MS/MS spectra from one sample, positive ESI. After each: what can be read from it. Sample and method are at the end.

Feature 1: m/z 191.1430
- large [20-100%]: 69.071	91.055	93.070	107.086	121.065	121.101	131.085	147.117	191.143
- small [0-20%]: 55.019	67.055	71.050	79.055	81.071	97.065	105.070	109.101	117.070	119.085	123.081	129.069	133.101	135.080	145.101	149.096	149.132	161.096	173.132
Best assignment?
Composition C13H19O+; not identified further. CE 27.5.
Annotated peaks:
  55.019 = C3H3O+ (C10H16 lost)
  67.055 = C5H7+ (C8H12O lost)
  69.071 = C5H9+ (C8H10O lost)
  71.050 = C4H7O+ (C9H12 lost)
  79.055 = C6H7+ (C7H12O lost)
  81.071 = C6H9+ (C7H10O lost)
  91.055 = C7H7+ (C6H12O lost)
  93.070 = C7H9+ (C6H10O lost)
  97.065 = C6H9O+ (C7H10 lost)
  105.070 = C8H9+ (C5H10O lost)
  107.086 = C8H11+ (C5H8O lost)
  109.101 = C8H13+ (C5H6O lost)
  117.070 = C9H9+ (C4H10O lost)
  119.085 = C9H11+ (C4H8O lost)
  121.065 = C8H9O+ (C5H10 lost)
  121.101 = C9H13+ (C4H6O lost)
  123.081 = C8H11O+ (C5H8 lost)
  129.069 = C10H9+ (C3H10O lost)
  131.085 = C10H11+ (C3H8O lost)
  133.101 = C10H13+ (C3H6O lost)
  135.080 = C9H11O+ (C4H8 lost)
  145.101 = C11H13+ (C2H6O lost)
  147.117 = C11H15+ (C2H4O lost)
  149.096 = C10H13O+ (C3H6 lost)
  149.132 = C11H17+ (C2H2O lost)
  161.096 = C11H13O+ (C2H6 lost)
  173.132 = C13H17+ (H2O lost)
  191.143 = C13H19O+ (precursor)

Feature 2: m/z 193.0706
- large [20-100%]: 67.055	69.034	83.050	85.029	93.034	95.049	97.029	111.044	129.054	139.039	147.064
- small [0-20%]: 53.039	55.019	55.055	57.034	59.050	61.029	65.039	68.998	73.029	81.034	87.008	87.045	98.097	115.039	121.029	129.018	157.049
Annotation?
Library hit: Quinic acid; C7H12O6; [M+H]+; OC(=O)C1(O)CC(O)C(O)C(O)C1. Belongs to Organic oxygen compounds > Organooxygen compounds. CE 27.5.
Annotated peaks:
  55.055 = C4H7+ (C3H6O6 lost)
  65.039 = C5H5+ (C2H8O6 lost)
  67.055 = C5H7+ (C2H6O6 lost)
  68.998 = C3HO2+ (C4H12O4 lost)
  69.034 = C4H5O+ (C3H8O5 lost)
  83.050 = C5H7O+ (C2H6O5 lost)
  85.029 = C4H5O2+ (C3H8O4 lost)
  87.008 = C3H3O3+ (C4H10O3 lost)
  87.045 = C4H7O2+ (C3H6O4 lost)
  93.034 = C6H5O+ (CH8O5 lost)
  95.049 = C6H7O+ (CH6O5 lost)
  97.029 = C5H5O2+ (C2H8O4 lost)
  111.044 = C6H7O2+ (CH6O4 lost)
  115.039 = C5H7O3+ (C2H6O3 lost)
  121.029 = C7H5O2+ (H8O4 lost)
  129.054 = C6H9O3+ (CH2O2 + H2O lost)
  139.039 = C7H7O3+ (3 H2O lost)
  147.064 = C6H11O4+ (CH2O2 lost)
  157.049 = C7H9O4+ (2 H2O lost)

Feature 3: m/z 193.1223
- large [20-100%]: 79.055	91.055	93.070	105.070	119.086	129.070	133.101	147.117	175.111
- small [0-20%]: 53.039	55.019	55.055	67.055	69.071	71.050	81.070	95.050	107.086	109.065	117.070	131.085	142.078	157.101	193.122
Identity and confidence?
Composition C12H17O2+; not identified further. CE 27.5.
Annotated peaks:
  53.039 = C4H5+ (C8H12O2 lost)
  55.055 = C4H7+ (C8H10O2 lost)
  67.055 = C5H7+ (C7H10O2 lost)
  71.050 = C4H7O+ (C8H10O lost)
  79.055 = C6H7+ (C6H10O2 lost)
  81.070 = C6H9+ (C6H8O2 lost)
  91.055 = C7H7+ (C5H10O2 lost)
  93.070 = C7H9+ (C5H8O2 lost)
  95.050 = C6H7O+ (C6H10O lost)
  105.070 = C8H9+ (C4H8O2 lost)
  107.086 = C8H11+ (C4H6O2 lost)
  117.070 = C9H9+ (C3H8O2 lost)
  119.086 = C9H11+ (C3H6O2 lost)
  129.070 = C10H9+ (C2H8O2 lost)
  131.085 = C10H11+ (C2H6O2 lost)
  133.101 = C10H13+ (C2H4O2 lost)
  147.117 = C11H15+ (CH2O2 lost)
  157.101 = C12H13+ (2 H2O lost)
  175.111 = C12H15O+ (H2O lost)
  193.122 = C12H17O2+ (precursor)

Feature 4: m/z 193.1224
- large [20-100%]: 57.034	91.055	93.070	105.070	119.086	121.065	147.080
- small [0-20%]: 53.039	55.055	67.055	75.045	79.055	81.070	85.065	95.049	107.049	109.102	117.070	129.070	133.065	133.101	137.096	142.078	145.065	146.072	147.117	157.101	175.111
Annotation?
Composition C12H17O2+; not identified further. CE 27.5.
Annotated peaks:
  55.055 = C4H7+ (C8H10O2 lost)
  57.034 = C3H5O+ (C9H12O lost)
  67.055 = C5H7+ (C7H10O2 lost)
  75.045 = C3H7O2+ (C9H10 lost)
  79.055 = C6H7+ (C6H10O2 lost)
  81.070 = C6H9+ (C6H8O2 lost)
  85.065 = C5H9O+ (C7H8O lost)
  91.055 = C7H7+ (C5H10O2 lost)
  93.070 = C7H9+ (C5H8O2 lost)
  95.049 = C6H7O+ (C6H10O lost)
  105.070 = C8H9+ (C4H8O2 lost)
  107.049 = C7H7O+ (C5H10O lost)
  109.102 = C8H13+ (C4H4O2 lost)
  117.070 = C9H9+ (C3H8O2 lost)
  119.086 = C9H11+ (C3H6O2 lost)
  121.065 = C8H9O+ (C4H8O lost)
  133.065 = C9H9O+ (C3H8O lost)
  133.101 = C10H13+ (C2H4O2 lost)
  137.096 = C9H13O+ (C3H4O lost)
  147.080 = C10H11O+ (C2H6O lost)
  147.117 = C11H15+ (CH2O2 lost)
  175.111 = C12H15O+ (H2O lost)
Structure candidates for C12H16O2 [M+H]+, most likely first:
  CCC(=O)C=CC=CC=CC(=O)CC (in silico) (11%)
  other (89%)

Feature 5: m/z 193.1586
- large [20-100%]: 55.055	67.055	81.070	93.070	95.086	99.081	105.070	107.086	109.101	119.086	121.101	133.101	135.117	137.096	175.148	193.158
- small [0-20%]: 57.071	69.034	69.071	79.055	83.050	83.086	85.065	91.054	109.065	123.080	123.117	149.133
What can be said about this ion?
Ion C13H21O+, likely [M+H]+ of C13H20O; structure open. CE 27.5.
Annotated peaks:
  55.055 = C4H7+ (C9H14O lost)
  57.071 = C4H9+ (C9H12O lost)
  67.055 = C5H7+ (C8H14O lost)
  69.071 = C5H9+ (C8H12O lost)
  79.055 = C6H7+ (C7H14O lost)
  81.070 = C6H9+ (C7H12O lost)
  83.050 = C5H7O+ (C8H14 lost)
  83.086 = C6H11+ (C7H10O lost)
  85.065 = C5H9O+ (C8H12 lost)
  91.054 = C7H7+ (C6H14O lost)
  93.070 = C7H9+ (C6H12O lost)
  95.086 = C7H11+ (C6H10O lost)
  99.081 = C6H11O+ (C7H10 lost)
  105.070 = C8H9+ (C5H12O lost)
  107.086 = C8H11+ (C5H10O lost)
  109.101 = C8H13+ (C5H8O lost)
  119.086 = C9H11+ (C4H10O lost)
  121.101 = C9H13+ (C4H8O lost)
  123.080 = C8H11O+ (C5H10 lost)
  123.117 = C9H15+ (C4H6O lost)
  133.101 = C10H13+ (C3H8O lost)
  135.117 = C10H15+ (C3H6O lost)
  137.096 = C9H13O+ (C4H8 lost)
  149.133 = C11H17+ (C2H4O lost)
  175.148 = C13H19+ (H2O lost)
  193.158 = C13H21O+ (precursor)
Structure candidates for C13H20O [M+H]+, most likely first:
  Ionone, CC(=O)C=CC1C(C)=CCCC1(C)C (13%)
  pseudoionone, CC(=O)C=CC=C(C)CCC=C(C)C (13%)
  Edulan II, CC1CC=C2C(C)(C)CC=CC2(C)O1 (3%)
  other (71%)

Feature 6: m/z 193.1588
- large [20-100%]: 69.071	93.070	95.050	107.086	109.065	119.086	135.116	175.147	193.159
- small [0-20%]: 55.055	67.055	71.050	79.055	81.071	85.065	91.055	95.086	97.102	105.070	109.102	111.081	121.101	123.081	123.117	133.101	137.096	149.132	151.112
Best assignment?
Composition C13H21O+; not identified further. CE 27.5.
Annotated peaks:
  55.055 = C4H7+ (C9H14O lost)
  67.055 = C5H7+ (C8H14O lost)
  69.071 = C5H9+ (C8H12O lost)
  71.050 = C4H7O+ (C9H14 lost)
  81.071 = C6H9+ (C7H12O lost)
  85.065 = C5H9O+ (C8H12 lost)
  93.070 = C7H9+ (C6H12O lost)
  95.050 = C6H7O+ (C7H14 lost)
  95.086 = C7H11+ (C6H10O lost)
  97.102 = C7H13+ (C6H8O lost)
  105.070 = C8H9+ (C5H12O lost)
  107.086 = C8H11+ (C5H10O lost)
  109.065 = C7H9O+ (C6H12 lost)
  109.102 = C8H13+ (C5H8O lost)
  119.086 = C9H11+ (C4H10O lost)
  121.101 = C9H13+ (C4H8O lost)
  123.081 = C8H11O+ (C5H10 lost)
  123.117 = C9H15+ (C4H6O lost)
  133.101 = C10H13+ (C3H8O lost)
  135.116 = C10H15+ (C3H6O lost)
  137.096 = C9H13O+ (C4H8 lost)
  149.132 = C11H17+ (C2H4O lost)
  175.147 = C13H19+ (H2O lost)
  193.159 = C13H21O+ (precursor)
Structure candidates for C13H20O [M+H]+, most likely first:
  Ionone, CC(=O)C=CC1C(C)=CCCC1(C)C (39%)
  pseudoionone, CC(=O)C=CC=C(C)CCC=C(C)C (10%)
  7-methyl-4-propan-2-yl-1,3,3a,4,5,7a-hexahydroinden-2-one, CC1=CCC(C(C)C)C2CC(=O)CC12 (4%)
  other (47%)

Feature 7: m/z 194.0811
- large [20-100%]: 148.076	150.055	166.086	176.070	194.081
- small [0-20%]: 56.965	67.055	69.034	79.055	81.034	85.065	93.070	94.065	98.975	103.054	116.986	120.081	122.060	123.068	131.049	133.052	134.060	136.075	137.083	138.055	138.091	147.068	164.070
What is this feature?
Ion C10H12NO3+, likely [M+H]+ of C10H11NO3; structure open. CE 27.5.
Annotated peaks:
  67.055 = C5H7+ (C5H5NO3 lost)
  69.034 = C4H5O+ (C6H7NO2 lost)
  94.065 = C6H8N+ (C4H4O3 lost)
  120.081 = C8H10N+ (C2H2O3 lost)
  122.060 = C7H8NO+ (C3H4O2 lost)
  123.068 = C7H9NO+•
  133.052 = C8H7NO+•
  134.060 = C8H8NO+ (C2H4O2 lost)
  137.083 = C8H11NO+•
  138.055 = C7H8NO2+ (C3H4O lost)
  138.091 = C8H12NO+ (C2O2 lost)
  148.076 = C9H10NO+ (CH2O2 lost)
  150.055 = C8H8NO2+ (C2H4O lost)
  164.070 = C9H10NO2+ (CH2O lost)
  166.086 = C9H12NO2+ (CO lost)
  176.070 = C10H10NO2+ (H2O lost)
  194.081 = C10H12NO3+ (precursor)

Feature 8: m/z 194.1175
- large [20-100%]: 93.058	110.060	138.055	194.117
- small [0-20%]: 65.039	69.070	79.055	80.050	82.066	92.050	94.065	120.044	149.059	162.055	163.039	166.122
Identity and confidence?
Ion C11H16NO2+, likely [M+H]+ of C11H15NO2; structure open. Likely class: Benzene and substituted derivatives. CE 27.5.
Annotated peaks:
  65.039 = C5H5+ (C6H11NO2 lost)
  69.070 = C5H9+ (C6H7NO2 lost)
  80.050 = C5H6N+ (C6H10O2 lost)
  82.066 = C5H8N+ (C6H8O2 lost)
  92.050 = C6H6N+ (C5H10O2 lost)
  93.058 = C6H7N+•
  94.065 = C6H8N+ (C5H8O2 lost)
  110.060 = C6H8NO+ (C5H8O lost)
  120.044 = C7H6NO+ (C4H10O lost)
  138.055 = C7H8NO2+ (C4H8 lost)
  149.059 = C9H9O2+ (C2H7N lost)
  194.117 = C11H16NO2+ (precursor)
Structure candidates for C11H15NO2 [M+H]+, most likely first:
  Butyl 4-aminobenzoate, CCCCOC(=O)c1ccc(N)cc1 (40%)
  4-(Butylamino)benzoic acid, CCCCNc1ccc(C(=O)O)cc1 (11%)
  other (49%)

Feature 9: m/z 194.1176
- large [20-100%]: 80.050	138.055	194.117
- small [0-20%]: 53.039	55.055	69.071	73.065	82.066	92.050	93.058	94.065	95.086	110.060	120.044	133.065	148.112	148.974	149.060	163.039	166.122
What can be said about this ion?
Composition C11H16NO2+; not identified further. CE 27.5.
Annotated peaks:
  69.071 = C5H9+ (C6H7NO2 lost)
  73.065 = C4H9O+ (C7H7NO lost)
  80.050 = C5H6N+ (C6H10O2 lost)
  92.050 = C6H6N+ (C5H10O2 lost)
  93.058 = C6H7N+•
  94.065 = C6H8N+ (C5H8O2 lost)
  110.060 = C6H8NO+ (C5H8O lost)
  138.055 = C7H8NO2+ (C4H8 lost)
  149.060 = C9H9O2+ (C2H7N lost)
  166.122 = C10H16NO+ (CO lost)
  194.117 = C11H16NO2+ (precursor)

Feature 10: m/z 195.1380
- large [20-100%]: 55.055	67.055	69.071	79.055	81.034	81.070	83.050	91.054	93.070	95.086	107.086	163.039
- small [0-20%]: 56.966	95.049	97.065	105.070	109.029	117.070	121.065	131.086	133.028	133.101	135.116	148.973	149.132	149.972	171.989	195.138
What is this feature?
Composition C12H19O2+; not identified further. CE 27.5.
Annotated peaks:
  55.055 = C4H7+ (C8H12O2 lost)
  67.055 = C5H7+ (C7H12O2 lost)
  69.071 = C5H9+ (C7H10O2 lost)
  79.055 = C6H7+ (C6H12O2 lost)
  81.034 = C5H5O+ (C7H14O lost)
  81.070 = C6H9+ (C6H10O2 lost)
  83.050 = C5H7O+ (C7H12O lost)
  91.054 = C7H7+ (C5H12O2 lost)
  93.070 = C7H9+ (C5H10O2 lost)
  95.049 = C6H7O+ (C6H12O lost)
  95.086 = C7H11+ (C5H8O2 lost)
  97.065 = C6H9O+ (C6H10O lost)
  105.070 = C8H9+ (C4H10O2 lost)
  107.086 = C8H11+ (C4H8O2 lost)
  109.029 = C6H5O2+ (C6H14 lost)
  117.070 = C9H9+ (C3H10O2 lost)
  121.065 = C8H9O+ (C4H10O lost)
  131.086 = C10H11+ (C2H8O2 lost)
  133.101 = C10H13+ (C2H6O2 lost)
  135.116 = C10H15+ (C2H4O2 lost)
  149.132 = C11H17+ (CH2O2 lost)
  195.138 = C12H19O2+ (precursor)

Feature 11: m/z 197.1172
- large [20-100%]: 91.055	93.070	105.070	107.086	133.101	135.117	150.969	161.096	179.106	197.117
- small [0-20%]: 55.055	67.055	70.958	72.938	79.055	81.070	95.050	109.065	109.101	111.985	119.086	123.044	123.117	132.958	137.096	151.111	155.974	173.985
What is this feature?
[M+H]+, C11H16O3, CC1(C)CC(O)CC2(C)OC(=O)C=C12, Loliolide [level 2]. Class: Benzofurans. CE 27.5.
Annotated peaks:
  79.055 = C6H7+ (C5H10O3 lost)
  81.070 = C6H9+ (C5H8O3 lost)
  91.055 = C7H7+ (C4H10O3 lost)
  93.070 = C7H9+ (C4H8O3 lost)
  95.050 = C6H7O+ (C5H10O2 lost)
  105.070 = C8H9+ (C3H8O3 lost)
  107.086 = C8H11+ (C3H6O3 lost)
  109.065 = C7H9O+ (C4H8O2 lost)
  109.101 = C8H13+ (C3H4O3 lost)
  119.086 = C9H11+ (C2H6O3 lost)
  123.044 = C7H7O2+ (C4H10O lost)
  123.117 = C9H15+ (C2H2O3 lost)
  133.101 = C10H13+ (CH2O2 + H2O lost)
  135.117 = C10H15+ (CH2O3 lost)
  137.096 = C9H13O+ (C2H4O2 lost)
  151.111 = C10H15O+ (CH2O2 lost)
  161.096 = C11H13O+ (2 H2O lost)
  179.106 = C11H15O2+ (H2O lost)
  197.117 = C11H17O3+ (precursor)

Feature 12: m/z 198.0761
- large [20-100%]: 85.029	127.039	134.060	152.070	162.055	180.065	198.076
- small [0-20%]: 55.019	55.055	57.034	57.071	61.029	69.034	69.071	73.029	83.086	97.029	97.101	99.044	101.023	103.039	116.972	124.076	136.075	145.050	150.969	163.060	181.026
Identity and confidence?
Formula only (level 4): C9H11NO4, [M+H]+. CE 27.5.
Annotated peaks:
  55.019 = C3H3O+ (C6H9NO3 lost)
  55.055 = C4H7+ (C5H5NO4 lost)
  57.034 = C3H5O+ (C6H7NO3 lost)
  57.071 = C4H9+ (C5H3NO4 lost)
  61.029 = C2H5O2+ (C7H7NO2 lost)
  69.034 = C4H5O+ (C5H7NO3 lost)
  69.071 = C5H9+ (C4H3NO4 lost)
  73.029 = C3H5O2+ (C6H7NO2 lost)
  83.086 = C6H11+ (C3HNO4 lost)
  85.029 = C4H5O2+ (C5H7NO2 lost)
  97.029 = C5H5O2+ (C4H7NO2 lost)
  99.044 = C5H7O2+ (C4H5NO2 lost)
  124.076 = C7H10NO+ (C2H2O3 lost)
  127.039 = C6H7O3+ (C3H5NO lost)
  134.060 = C8H8NO+ (CH2O2 + H2O lost)
  136.075 = C8H10NO+ (CH2O3 lost)
  145.050 = C6H9O4+ (C3H3N lost)
  152.070 = C8H10NO2+ (CH2O2 lost)
  162.055 = C9H8NO2+ (2 H2O lost)
  180.065 = C9H10NO3+ (H2O lost)
  198.076 = C9H12NO4+ (precursor)

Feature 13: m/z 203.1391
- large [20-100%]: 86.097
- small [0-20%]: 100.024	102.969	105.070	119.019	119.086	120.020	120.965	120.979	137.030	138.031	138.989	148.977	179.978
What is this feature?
Ion C9H19N2O3+, likely [M+H]+ of C9H18N2O3; structure open. Likely class: Carboxylic acids and derivatives. CE 27.5.
Annotated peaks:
  86.097 = C5H12N+ (C4H7NO3 lost)
  105.070 = C8H9+ (CH10N2O3 lost)
Structure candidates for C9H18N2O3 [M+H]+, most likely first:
  Leu-ala, CC(C)CC(N)C(=O)NC(C)C(=O)O (35%)
  Ala-Ile, CCC(C)C(NC(=O)C(C)N)C(=O)O (10%)
  H-ile-ala-oh, CCC(C)C(N)C(=O)NC(C)C(=O)O (5%)
  Ala-Leu, CC(C)CC(NC(=O)C(C)N)C(=O)O (3%)
  other (47%)

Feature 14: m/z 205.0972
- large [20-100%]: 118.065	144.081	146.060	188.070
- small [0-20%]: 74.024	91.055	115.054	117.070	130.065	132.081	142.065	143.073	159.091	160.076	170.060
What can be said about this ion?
[M+H]+, C11H12N2O2, [nH]1cc(CC(N)C(=O)O)c2ccccc12, Tryptophan [level 2]. (Indoles and derivatives). CE 27.5.
Annotated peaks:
  74.024 = C2H4NO2+ (C9H9N lost)
  91.055 = C7H7+ (C4H6N2O2 lost)
  115.054 = C9H7+ (C2H6N2O2 lost)
  117.070 = C9H9+ (C2H4N2O2 lost)
  118.065 = C8H8N+ (C3H5NO2 lost)
  130.065 = C9H8N+ indolylmethyl (quinolinium)
  132.081 = C9H10N+ (C2H3NO2 lost)
  142.065 = C10H8N+ (CH5NO2 lost)
  144.081 = C10H10N+ (CH3NO2 lost)
  146.060 = C9H8NO+ (C2H5NO lost)
  159.091 = C10H11N2+ tryptophan immonium
  160.076 = C10H10NO+ (CH3NO lost)
  170.060 = C11H8NO+ (H2O + NH3 lost)
  188.070 = C11H10NO2+ (NH3 lost)

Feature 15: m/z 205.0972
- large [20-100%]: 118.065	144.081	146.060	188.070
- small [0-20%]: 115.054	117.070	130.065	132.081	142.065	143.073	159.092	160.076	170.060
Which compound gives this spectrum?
Putatively Tryptophan (C11H12N2O2, [M+H]+): NC(Cc1c[nH]c2ccccc12)C(=O)O. Compound class: Organoheterocyclic compounds / Indoles and derivatives. CE 27.5.
Annotated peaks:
  115.054 = C9H7+ (C2H6N2O2 lost)
  117.070 = C9H9+ (C2H4N2O2 lost)
  118.065 = C8H8N+ (C3H5NO2 lost)
  130.065 = C9H8N+ indolylmethyl (quinolinium)
  132.081 = C9H10N+ (C2H3NO2 lost)
  142.065 = C10H8N+ (CH5NO2 lost)
  144.081 = C10H10N+ (CH3NO2 lost)
  146.060 = C9H8NO+ (C2H5NO lost)
  159.092 = C10H11N2+ tryptophan immonium
  160.076 = C10H10NO+ (CH3NO lost)
  170.060 = C11H8NO+ (H2O + NH3 lost)
  188.070 = C11H10NO2+ (NH3 lost)

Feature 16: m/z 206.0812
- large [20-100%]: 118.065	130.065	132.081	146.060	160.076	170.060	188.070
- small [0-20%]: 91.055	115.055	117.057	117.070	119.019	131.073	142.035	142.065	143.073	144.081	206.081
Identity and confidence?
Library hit: Indolelactic acid; C11H11NO3; [M+H]+; O=C(O)C(O)Cc1c[nH]c2ccccc12. Compound class: Organoheterocyclic compounds > Indoles and derivatives. CE 27.5.
Annotated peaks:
  115.055 = C9H7+ (C2H5NO3 lost)
  118.065 = C8H8N+ (C3H4O3 lost)
  130.065 = C9H8N+ indolylmethyl (quinolinium)
  132.081 = C9H10N+ (C2H2O3 lost)
  142.065 = C10H8N+ (CH2O2 + H2O lost)
  144.081 = C10H10N+ (CH2O3 lost)
  146.060 = C9H8NO+ (C2H4O2 lost)
  160.076 = C10H10NO+ (CH2O2 lost)
  170.060 = C11H8NO+ (2 H2O lost)
  188.070 = C11H10NO2+ (H2O lost)
  206.081 = C11H12NO3+ (precursor)

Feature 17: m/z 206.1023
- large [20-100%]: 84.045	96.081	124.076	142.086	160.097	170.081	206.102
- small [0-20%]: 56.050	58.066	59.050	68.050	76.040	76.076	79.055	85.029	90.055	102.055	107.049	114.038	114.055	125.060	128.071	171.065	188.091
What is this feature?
Ion C8H16NO5+, likely [M+H]+ of C8H15NO5; structure open. Likely class: Carboxylic acids and derivatives. CE 27.5.
Annotated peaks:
  56.050 = C3H6N+ (C5H10O5 lost)
  58.066 = C3H8N+ (C5H8O5 lost)
  59.050 = C3H7O+ (C5H9NO4 lost)
  68.050 = C4H6N+ (C4H10O5 lost)
  79.055 = C6H7+ (C2H9NO5 lost)
  84.045 = C4H6NO+ (C4H10O4 lost)
  85.029 = C4H5O2+ (C4H11NO3 lost)
  90.055 = C3H8NO2+ (C5H8O3 lost)
  96.081 = C6H10N+ (C2H6O5 lost)
  107.049 = C7H7O+ (CH9NO4 lost)
  124.076 = C7H10NO+ (CH6O4 lost)
  142.086 = C7H12NO2+ (CH2O2 + H2O lost)
  160.097 = C7H14NO3+ (CH2O2 lost)
  170.081 = C8H12NO3+ (2 H2O lost)
  171.065 = C8H11O4+ (H2O + NH3 lost)
  188.091 = C8H14NO4+ (H2O lost)
  206.102 = C8H16NO5+ (precursor)
Structure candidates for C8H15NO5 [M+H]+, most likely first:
  2-(2-hydroxypropylamino)pentanedioic acid, CC(O)CNC(CCC(=O)O)C(=O)O (18%)
  other (82%)

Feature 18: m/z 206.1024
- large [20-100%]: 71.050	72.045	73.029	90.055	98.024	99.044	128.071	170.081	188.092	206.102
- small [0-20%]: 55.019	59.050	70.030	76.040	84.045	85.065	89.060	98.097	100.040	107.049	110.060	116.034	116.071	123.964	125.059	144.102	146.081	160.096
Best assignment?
Ion C8H16NO5+, likely [M+H]+ of C8H15NO5; structure open. Likely class: Carboxylic acids and derivatives. CE 27.5.
Annotated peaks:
  55.019 = C3H3O+ (C5H13NO4 lost)
  59.050 = C3H7O+ (C5H9NO4 lost)
  70.030 = C3H4NO+ (C5H12O4 lost)
  71.050 = C4H7O+ (C4H9NO4 lost)
  72.045 = C3H6NO+ (C5H10O4 lost)
  73.029 = C3H5O2+ (C5H11NO3 lost)
  84.045 = C4H6NO+ (C4H10O4 lost)
  89.060 = C4H9O2+ (C4H7NO3 lost)
  90.055 = C3H8NO2+ (C5H8O3 lost)
  98.024 = C4H4NO2+ (C4H12O3 lost)
  98.097 = C6H12N+ (C2H4O5 lost)
  99.044 = C5H7O2+ (C3H9NO3 lost)
  100.040 = C4H6NO2+ (C4H10O3 lost)
  107.049 = C7H7O+ (CH9NO4 lost)
  110.060 = C6H8NO+ (C2H8O4 lost)
  116.034 = C4H6NO3+ (C4H10O2 lost)
  128.071 = C6H10NO2+ (C2H6O3 lost)
  144.102 = C7H14NO2+ (CH2O3 lost)
  146.081 = C6H12NO3+ (C2H4O2 lost)
  160.096 = C7H14NO3+ (CH2O2 lost)
  170.081 = C8H12NO3+ (2 H2O lost)
  188.092 = C8H14NO4+ (H2O lost)
  206.102 = C8H16NO5+ (precursor)
Structure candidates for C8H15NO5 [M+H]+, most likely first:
  3-[(2,3-dihydroxy-3-methylbutanoyl)amino]propanoic acid, CC(C)(O)C(O)C(=O)NCCC(=O)O (12%)
  3-[(2,4-dihydroxy-3-methylbutanoyl)amino]propanoic acid, CC(CO)C(O)C(=O)NCCC(=O)O (5%)
  other (83%)

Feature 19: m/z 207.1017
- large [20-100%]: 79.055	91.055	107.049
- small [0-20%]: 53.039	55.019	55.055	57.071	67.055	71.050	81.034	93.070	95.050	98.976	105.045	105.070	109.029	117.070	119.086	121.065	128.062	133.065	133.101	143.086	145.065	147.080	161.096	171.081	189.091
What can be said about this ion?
Composition C12H15O3+; not identified further. CE 27.5.
Annotated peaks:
  53.039 = C4H5+ (C8H10O3 lost)
  67.055 = C5H7+ (C7H8O3 lost)
  71.050 = C4H7O+ (C8H8O2 lost)
  79.055 = C6H7+ (C6H8O3 lost)
  91.055 = C7H7+ (C5H8O3 lost)
  93.070 = C7H9+ (C5H6O3 lost)
  95.050 = C6H7O+ (C6H8O2 lost)
  105.070 = C8H9+ (C4H6O3 lost)
  107.049 = C7H7O+ (C5H8O2 lost)
  117.070 = C9H9+ (C3H6O3 lost)
  119.086 = C9H11+ (C3H4O3 lost)
  133.101 = C10H13+ (C2H2O3 lost)
  145.065 = C10H9O+ (C2H6O2 lost)
  161.096 = C11H13O+ (CH2O2 lost)

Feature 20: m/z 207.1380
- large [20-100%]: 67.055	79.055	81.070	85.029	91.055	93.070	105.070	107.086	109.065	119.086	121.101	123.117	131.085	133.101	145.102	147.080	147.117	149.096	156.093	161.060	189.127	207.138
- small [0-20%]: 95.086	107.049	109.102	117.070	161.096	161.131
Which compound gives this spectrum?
Composition C13H19O2+; not identified further. CE 27.5.
Annotated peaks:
  67.055 = C5H7+ (C8H12O2 lost)
  79.055 = C6H7+ (C7H12O2 lost)
  81.070 = C6H9+ (C7H10O2 lost)
  85.029 = C4H5O2+ (C9H14 lost)
  91.055 = C7H7+ (C6H12O2 lost)
  93.070 = C7H9+ (C6H10O2 lost)
  95.086 = C7H11+ (C6H8O2 lost)
  105.070 = C8H9+ (C5H10O2 lost)
  107.049 = C7H7O+ (C6H12O lost)
  107.086 = C8H11+ (C5H8O2 lost)
  109.065 = C7H9O+ (C6H10O lost)
  109.102 = C8H13+ (C5H6O2 lost)
  117.070 = C9H9+ (C4H10O2 lost)
  119.086 = C9H11+ (C4H8O2 lost)
  121.101 = C9H13+ (C4H6O2 lost)
  123.117 = C9H15+ (C4H4O2 lost)
  131.085 = C10H11+ (C3H8O2 lost)
  133.101 = C10H13+ (C3H6O2 lost)
  145.102 = C11H13+ (C2H6O2 lost)
  147.080 = C10H11O+ (C3H8O lost)
  147.117 = C11H15+ (C2H4O2 lost)
  149.096 = C10H13O+ (C3H6O lost)
  156.093 = C12H12+•
  161.096 = C11H13O+ (C2H6O lost)
  189.127 = C13H17O+ (H2O lost)
  207.138 = C13H19O2+ (precursor)

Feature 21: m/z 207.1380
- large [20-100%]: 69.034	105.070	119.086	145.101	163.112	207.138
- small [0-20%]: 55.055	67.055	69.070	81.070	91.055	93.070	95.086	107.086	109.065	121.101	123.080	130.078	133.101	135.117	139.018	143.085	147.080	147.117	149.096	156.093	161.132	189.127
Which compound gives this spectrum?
Composition C13H19O2+; not identified further. CE 27.5.
Annotated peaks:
  55.055 = C4H7+ (C9H12O2 lost)
  67.055 = C5H7+ (C8H12O2 lost)
  69.034 = C4H5O+ (C9H14O lost)
  69.070 = C5H9+ (C8H10O2 lost)
  81.070 = C6H9+ (C7H10O2 lost)
  91.055 = C7H7+ (C6H12O2 lost)
  93.070 = C7H9+ (C6H10O2 lost)
  95.086 = C7H11+ (C6H8O2 lost)
  105.070 = C8H9+ (C5H10O2 lost)
  107.086 = C8H11+ (C5H8O2 lost)
  109.065 = C7H9O+ (C6H10O lost)
  119.086 = C9H11+ (C4H8O2 lost)
  121.101 = C9H13+ (C4H6O2 lost)
  123.080 = C8H11O+ (C5H8O lost)
  133.101 = C10H13+ (C3H6O2 lost)
  135.117 = C10H15+ (C3H4O2 lost)
  143.085 = C11H11+ (C2H8O2 lost)
  145.101 = C11H13+ (C2H6O2 lost)
  147.080 = C10H11O+ (C3H8O lost)
  147.117 = C11H15+ (C2H4O2 lost)
  149.096 = C10H13O+ (C3H6O lost)
  161.132 = C12H17+ (CH2O2 lost)
  163.112 = C11H15O+ (C2H4O lost)
  189.127 = C13H17O+ (H2O lost)
  207.138 = C13H19O2+ (precursor)

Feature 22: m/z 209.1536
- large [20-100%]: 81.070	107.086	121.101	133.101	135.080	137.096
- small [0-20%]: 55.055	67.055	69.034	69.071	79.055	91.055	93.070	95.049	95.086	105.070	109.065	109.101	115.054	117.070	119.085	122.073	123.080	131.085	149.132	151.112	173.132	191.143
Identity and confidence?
Composition C13H21O2+; not identified further. CE 27.5.
Annotated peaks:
  55.055 = C4H7+ (C9H14O2 lost)
  67.055 = C5H7+ (C8H14O2 lost)
  69.034 = C4H5O+ (C9H16O lost)
  69.071 = C5H9+ (C8H12O2 lost)
  79.055 = C6H7+ (C7H14O2 lost)
  81.070 = C6H9+ (C7H12O2 lost)
  91.055 = C7H7+ (C6H14O2 lost)
  93.070 = C7H9+ (C6H12O2 lost)
  105.070 = C8H9+ (C5H12O2 lost)
  107.086 = C8H11+ (C5H10O2 lost)
  109.065 = C7H9O+ (C6H12O lost)
  109.101 = C8H13+ (C5H8O2 lost)
  119.085 = C9H11+ (C4H10O2 lost)
  121.101 = C9H13+ (C4H8O2 lost)
  122.073 = C8H10O+•
  133.101 = C10H13+ (C3H8O2 lost)
  135.080 = C9H11O+ (C4H10O lost)
  137.096 = C9H13O+ (C4H8O lost)
  149.132 = C11H17+ (C2H4O2 lost)
  173.132 = C13H17+ (2 H2O lost)
  191.143 = C13H19O+ (H2O lost)
Structure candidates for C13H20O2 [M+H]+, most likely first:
  CC1=CC(=O)CC(C)(C)C1C=CC(C)O (35%)
  other (65%)

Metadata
Study organism: Alsophila spinulosa
Instrument: Q Exactive
Study: Reference metabolome of Alsophila spinulosa, several tissues, redundant spectra removed
